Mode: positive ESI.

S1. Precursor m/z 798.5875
391.283 1.00 "C24H39O4+"
413.266 0.94 "C26H37O4+"
373.274 0.53 "C24H37O3+"
355.263 0.52 "C24H35O2+"
309.256 0.44 "C23H33+"
408.310 0.38 "C24H42NO4+"
374.275 0.25
392.290 0.20 "C24H40O4+•"
337.254 0.15
356.266 0.15
310.261 0.11
414.271 0.09
409.316 0.07
357.273 0.06
145.101 0.05 "C11H13+"
199.149 0.05
131.086 0.05 "C10H11+"
411.249 0.05
393.292 0.04
215.181 0.04
Annotation?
Ion formula C48H80NO8+; adduct and structure open. Another ion of the same compound would help confirm this. Estimated probability 0.93. It comes off at 5.2 min.

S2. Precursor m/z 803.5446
413.266 1.00
414.269 0.21
803.539 0.14 "C48H76NaO8+ precursor"
392.284 0.08
391.284 0.07 "C24H39O4+"
373.272 0.05
409.312 0.05
309.258 0.04 "C23H33+"
Which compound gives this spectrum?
Ion formula C48H76NaO8+; adduct and structure open. Class: Steroids and steroid derivatives. Estimated probability 1.00. It comes off at 5.2 min.

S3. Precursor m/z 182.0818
136.075 1.00 "C8H10NO+ loss of CH2O2"
165.054 0.82 "C9H9O3+ loss of NH3"
182.080 0.75 "C9H12NO3+ precursor"
123.043 0.38 "C7H7O2+ loss of C2H5NO"
147.043 0.19 "C9H7O2+ loss of H2O + NH3"
119.049 0.18 "C8H7O+ loss of CH5NO2"
159.968 0.11
141.958 0.07
166.062 0.06
124.047 0.04
What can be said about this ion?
C9H11NO3, seen as [M+H]+. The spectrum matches Tyrosine, NC(Cc1ccc(O)cc1)C(=O)O (MSI level 2). Stereochemistry is not determined. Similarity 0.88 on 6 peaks. It comes off at 0.6 min.

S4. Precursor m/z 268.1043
137.045 1.00 "C5H5N4O+"
136.061 0.39
268.106 0.23 "C10H14N5O4+ precursor"
149.062 0.12
162.055 0.10
137.023 0.09 "C7H5O3+"
152.065 0.09 "C3H10N3O4+"
150.053 0.08
153.037 0.07
189.014 0.07
191.076 0.07 "C5H11N4O4+ loss of C5H3N"
166.031 0.07
179.081 0.07 "C9H11N2O2+ loss of CH3N3O2"
249.119 0.07
250.072 0.07
226.254 0.07
152.057 0.06 "C5H6N5O+"
252.086 0.06
137.995 0.05
150.098 0.05
Best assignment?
Likely formula C10H13N5O4 ([M+H]+, ion C10H14N5O4+). Estimated probability 0.74. It comes off at 0.8 min.

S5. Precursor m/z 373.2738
355.262 1.00 "C24H35O2+ loss of H2O"
309.259 0.81 "C23H33+ loss of CH2O2 + H2O"
373.274 0.77 "C24H37O3+ precursor"
337.252 0.34 "C24H33O+ loss of 2 H2O"
357.278 0.27
371.255 0.23
145.101 0.22 "C11H13+"
239.163 0.16 "C14H23O3+"
310.259 0.15
227.178 0.13 "C17H23+"
245.155 0.13
356.258 0.13
338.262 0.12
121.095 0.12
147.115 0.12
201.164 0.12 "C15H21+"
171.116 0.11 "C13H15+"
133.100 0.11 "C10H13+"
119.086 0.10 "C9H11+"
354.274 0.09
231.174 0.09 "C16H23O+"
325.261 0.09
Identity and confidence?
Ion formula C24H37O3+; adduct and structure open. Class: Steroids and steroid derivatives. Estimated probability 1.00. It comes off at 5.1 min.

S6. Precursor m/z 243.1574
123.117 1.00 "C9H15+"
81.070 0.28 "C6H9+"
85.101 0.13 "C6H13+"
183.180 0.12
226.220 0.12
182.196 0.11
183.136 0.09 "C11H19O2+ loss of C2H4O2"
155.045 0.09
224.120 0.08
107.086 0.08 "C8H11+"
243.160 0.08 "C13H23O4+ precursor"
125.153 0.07
200.098 0.05
What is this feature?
Ion formula C13H23O4+; adduct and structure open. Estimated probability 0.93. It comes off at 5.1 min.

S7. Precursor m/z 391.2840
373.274 1.00 "C24H37O3+ loss of H2O"
355.263 0.69 "C24H35O2+ loss of 2 H2O"
327.268 0.40 "C23H35O+ loss of CH2O2 + H2O"
391.284 0.36 "C24H39O4+ precursor"
374.277 0.22
309.258 0.20 "C23H33+ loss of CH6O4"
356.266 0.18
337.251 0.18 "C24H33O+ loss of 3 H2O"
215.178 0.12 "C16H23+"
147.115 0.11
161.132 0.08 "C12H17+"
328.269 0.08
213.163 0.07 "C16H21+"
199.147 0.06 "C15H19+"
145.099 0.06
119.085 0.05 "C9H11+"
319.239 0.05
133.100 0.05 "C10H13+"
338.259 0.04
What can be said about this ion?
Tentative: 12-Ketolithocholic acid (C24H38O4, [M+H]+), CC(CCC(=O)O)C1CCC2C3CCC4CC(O)CCC4(C)C3CC(=O)C12C, or a close isomer. (Lipids and lipid-like molecules / Steroids and steroid derivatives). It comes off at 5.0 min.

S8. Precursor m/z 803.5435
413.266 1.00
414.267 0.21
803.546 0.11 "C48H76NaO8+ precursor"
392.287 0.07
391.283 0.07
409.317 0.05 "C21H45O7+"
374.277 0.04
415.273 0.04
Which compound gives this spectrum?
Ion formula C48H76NaO8+; adduct and structure open. Class: Steroids and steroid derivatives. Estimated probability 1.00. It comes off at 5.1 min.

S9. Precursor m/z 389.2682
371.258 1.00 "C24H35O3+ loss of H2O"
325.252 0.39 "C23H33O+ loss of CH2O2 + H2O"
372.262 0.23
353.247 0.17 "C24H33O2+ loss of 2 H2O"
147.117 0.12 "C11H15+"
326.256 0.08
389.269 0.07 "C24H37O4+ precursor"
145.101 0.07 "C11H13+"
199.148 0.05 "C15H19+"
335.237 0.05 "C24H31O+ loss of 3 H2O"
307.241 0.04 "C23H31+ loss of CH6O4"
213.164 0.04 "C16H21+"
373.268 0.04
Annotation?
Ion formula C24H37O4+; adduct and structure open. Class: Steroids and steroid derivatives. Estimated probability 1.00. It comes off at 5.2 min.

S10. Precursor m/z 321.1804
168.101 1.00 "C9H14NO2+"
303.170 0.83 "C17H23N2O3+ loss of H2O"
321.182 0.80 "C17H25N2O4+ precursor"
150.091 0.77 "C9H12NO+"
196.097 0.71 "C10H14NO3+"
136.076 0.58 "C8H10NO+"
178.086 0.46 "C10H12NO2+"
293.185 0.41 "C16H25N2O3+ loss of CO"
275.177 0.34
126.091 0.32 "C7H12NO+"
108.079 0.27
304.173 0.20
276.181 0.15
233.161 0.14
169.106 0.09
148.073 0.08
261.158 0.07 "C15H21N2O2+ loss of C2H4O2"
122.092 0.07
151.093 0.07
197.102 0.06
105.069 0.05 "C8H9+"
170.113 0.05
What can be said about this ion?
Likely formula C17H24N2O4 ([M+H]+, ion C17H25N2O4+). Estimated probability 0.90. It comes off at 3.6 min.

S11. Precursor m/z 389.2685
371.258 1.00 "C24H35O3+ loss of H2O"
325.252 0.39 "C23H33O+ loss of CH2O2 + H2O"
372.261 0.22
353.247 0.18 "C24H33O2+ loss of 2 H2O"
147.116 0.15 "C11H15+"
355.262 0.10
326.255 0.10
373.272 0.10
389.268 0.08 "C24H37O4+ precursor"
145.100 0.07 "C11H13+"
213.163 0.07 "C16H21+"
309.258 0.07 "C23H33+ loss of CH4O4"
307.242 0.06 "C23H31+ loss of CH6O4"
199.150 0.05
335.235 0.05 "C24H31O+ loss of 3 H2O"
What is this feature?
Ion formula C24H37O4+; adduct and structure open. Class: Steroids and steroid derivatives. Estimated probability 1.00. It comes off at 5.2 min.

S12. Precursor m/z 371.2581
325.251 1.00 "C23H33O+ loss of CH2O2"
371.258 0.95 "C24H35O3+ precursor"
147.116 0.39 "C11H15+"
353.244 0.25
326.255 0.21
145.102 0.21 "C11H13+"
307.242 0.18 "C23H31+ loss of CH2O2 + H2O"
199.148 0.16 "C15H19+"
133.101 0.10 "C10H13+"
335.232 0.09
159.115 0.09
161.131 0.09
197.131 0.07 "C15H17+"
213.164 0.07 "C16H21+"
185.133 0.06
165.126 0.05
119.082 0.05
173.132 0.05 "C13H17+"
337.254 0.05
243.136 0.05
317.224 0.05 "C24H29+ loss of 3 H2O"
308.253 0.04
Which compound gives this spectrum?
Ion formula C24H35O3+; adduct and structure open. Class: Steroids and steroid derivatives. Possibly formed in the source. Estimated probability 1.00. It comes off at 5.2 min.

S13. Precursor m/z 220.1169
220.117 1.00
90.054 0.45 "C3H8NO2+"
202.107 0.29 "C9H16NO4+ loss of H2O"
184.098 0.09
116.032 0.06
124.073 0.06
95.048 0.03 "C6H7O+"
142.085 0.03 "C7H12NO2+ loss of C2H6O3"
175.158 0.03
175.124 0.02
178.113 0.02
127.039 0.02 "C6H7O3+ loss of C3H11NO2"
87.080 0.02 "C5H11O+"
195.944 0.02
203.106 0.02
124.039 0.02 "C6H6NO2+ loss of C3H12O3"
125.077 0.02
170.940 0.02
Best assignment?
Best structure, with high confidence: pantothenic acid, CC(C)(CO)C(O)C(=O)NCCC(=O)O (C9H17NO5, [M+H]+). Class: Organooxygen compounds. Estimated probability 0.91. It comes off at 1.2 min.
Chance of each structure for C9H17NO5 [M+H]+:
pantothenic acid, CC(C)(CO)C(O)C(=O)NCCC(=O)O, p=0.91
none of these, p=0.09

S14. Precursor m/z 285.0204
156.011 1.00 "C6H6NO2S+"
285.022 0.52 "C10H10ClN4O2S+ precursor"
108.044 0.19 "C6H6NO+"
92.050 0.17 "C6H6N+"
157.012 0.09
Best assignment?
Neutral formula C10H9ClN4O2S ([M+H]+); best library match Sulfachloropyridazine, SMILES Nc1ccc(S(=O)(=O)Nc2ccc(Cl)nn2)cc1. The isomer Sulfaclozine (Nc1ccc(S(=O)(=O)Nc2cncc(Cl)n2)cc1) fits about as well. Belongs to Benzenoids > Benzene and substituted derivatives. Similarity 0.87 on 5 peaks. It comes off at 2.9 min.

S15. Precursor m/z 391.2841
373.274 1.00 "C24H37O3+ loss of H2O"
355.262 0.90 "C24H35O2+ loss of 2 H2O"
327.267 0.46 "C23H35O+ loss of CH2O2 + H2O"
391.283 0.30 "C24H39O4+ precursor"
309.256 0.25 "C23H33+ loss of CH6O4"
215.179 0.23 "C16H23+"
374.277 0.21
337.250 0.20 "C24H33O+ loss of 3 H2O"
356.261 0.15
147.113 0.15
199.148 0.15 "C15H19+"
201.161 0.12
161.133 0.11 "C12H17+"
173.133 0.11 "C13H17+"
328.271 0.10
109.101 0.08 "C8H13+"
389.266 0.07
187.152 0.07
159.115 0.07
145.099 0.07
185.132 0.07 "C14H17+"
310.256 0.07
Which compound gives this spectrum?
Level 3: C24H38O4 | [M+H]+ | 12-Ketolithocholic acid or isomer | CC(CCC(=O)O)C1CCC2C3CCC4CC(O)CCC4(C)C3CC(=O)C12C. (Lipids and lipid-like molecules / Steroids and steroid derivatives). It comes off at 4.9 min.

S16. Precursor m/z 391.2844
373.273 1.00 "C24H37O3+ loss of H2O"
355.262 0.63 "C24H35O2+ loss of 2 H2O"
327.268 0.35 "C23H35O+ loss of CH2O2 + H2O"
391.283 0.32 "C24H39O4+ precursor"
374.275 0.23
356.266 0.17
309.258 0.17 "C23H33+ loss of CH6O4"
337.253 0.15 "C24H33O+ loss of 3 H2O"
215.180 0.11 "C16H23+"
147.116 0.10 "C11H15+"
328.271 0.08
161.131 0.06 "C12H17+"
133.100 0.06
199.148 0.05 "C15H19+"
338.255 0.05
159.115 0.05
145.101 0.05 "C11H13+"
201.160 0.05
119.084 0.04 "C9H11+"
310.260 0.04
121.101 0.04 "C9H13+"
What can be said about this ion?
[M+H]+ of C24H38O4. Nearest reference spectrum 12-Ketolithocholic acid, CC(CCC(=O)O)C1CCC2C3CCC4CC(O)CCC4(C)C3CC(=O)C12C; the fit is partial, so an isomer is as likely. It comes off at 5.0 min.

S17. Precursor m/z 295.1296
120.080 1.00 "C8H10N+"
166.085 0.63 "C9H12NO2+"
86.095 0.42
121.085 0.20
131.049 0.20 "C9H7O+"
293.153 0.18
114.055 0.16 "C5H8NO2+"
130.048 0.13
228.058 0.13
103.053 0.12 "C8H7+"
84.041 0.11
108.049 0.09
232.090 0.08
191.124 0.08
134.971 0.07
177.066 0.07 "C9H9N2O2+"
278.138 0.07
89.057 0.07
115.061 0.07
140.985 0.07
146.061 0.07
163.075 0.07 "C10H11O2+"
What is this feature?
Likely formula C14H18N2O5 ([M+H]+, ion C14H19N2O5+). Class: Carboxylic acids and derivatives. Estimated probability 0.95. It comes off at 2.3 min.
Chance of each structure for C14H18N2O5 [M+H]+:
Glutamylphenylalanine, NC(CCC(=O)NC(Cc1ccccc1)C(=O)O)C(=O)O, p=0.35
none of these, p=0.65

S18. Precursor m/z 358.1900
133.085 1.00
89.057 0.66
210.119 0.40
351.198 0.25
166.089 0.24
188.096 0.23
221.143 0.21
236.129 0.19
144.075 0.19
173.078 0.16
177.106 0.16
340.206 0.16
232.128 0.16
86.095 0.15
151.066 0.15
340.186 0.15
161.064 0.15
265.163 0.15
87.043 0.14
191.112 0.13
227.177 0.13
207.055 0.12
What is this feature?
Not annotated. It comes off at 3.2 min.

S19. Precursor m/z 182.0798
165.053 1.00
136.075 0.83 "C8H10NO+ loss of CH2O2"
182.081 0.78 "C9H12NO3+ precursor"
123.044 0.21 "C7H7O2+ loss of C2H5NO"
119.048 0.17 "C8H7O+ loss of CH5NO2"
147.042 0.10
159.967 0.07
113.965 0.07
137.080 0.05
131.972 0.04
95.046 0.04
What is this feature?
Tyrosine, C9H11NO3, [M+H]+, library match (level 2). SMILES NC(Cc1ccc(O)cc1)C(=O)O A positional isomer or stereoisomer could give the same spectrum. (Carboxylic acids and derivatives). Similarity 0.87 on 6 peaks. It comes off at 0.5 min.

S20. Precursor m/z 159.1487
159.148 1.00 "C8H19N2O+ precursor"
142.122 0.52 "C8H16NO+ loss of NH3"
86.095 0.40 "C5H12N+ loss of C3H7NO"
113.964 0.10
124.999 0.10
143.126 0.09
116.978 0.06
141.006 0.06
135.950 0.05
142.935 0.05
152.983 0.05
139.966 0.04
147.114 0.03
129.982 0.03
117.931 0.03
Which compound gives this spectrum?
Likely formula C8H18N2O ([M+H]+, ion C8H19N2O+). Estimated probability 0.92. It comes off at 0.6 min.
Chance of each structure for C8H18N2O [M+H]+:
C3:0 Cadaverine, CCC(=O)NCCCCCN, p=0.07
CC(=O)CNCCCCCN (in silico), p=0.04
putrescine-C4:0, CCCC(=O)NCCCCN, p=0.03
none of these, p=0.86

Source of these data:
Sample origin: Homo sapiens
Instrument: maXis impact HD
Study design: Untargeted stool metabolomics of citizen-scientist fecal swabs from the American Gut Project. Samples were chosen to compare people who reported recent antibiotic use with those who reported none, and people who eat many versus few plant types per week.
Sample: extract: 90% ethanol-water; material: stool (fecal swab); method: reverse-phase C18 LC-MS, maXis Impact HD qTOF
Project: American Gut Phase 1 - Metabolomics
Accession: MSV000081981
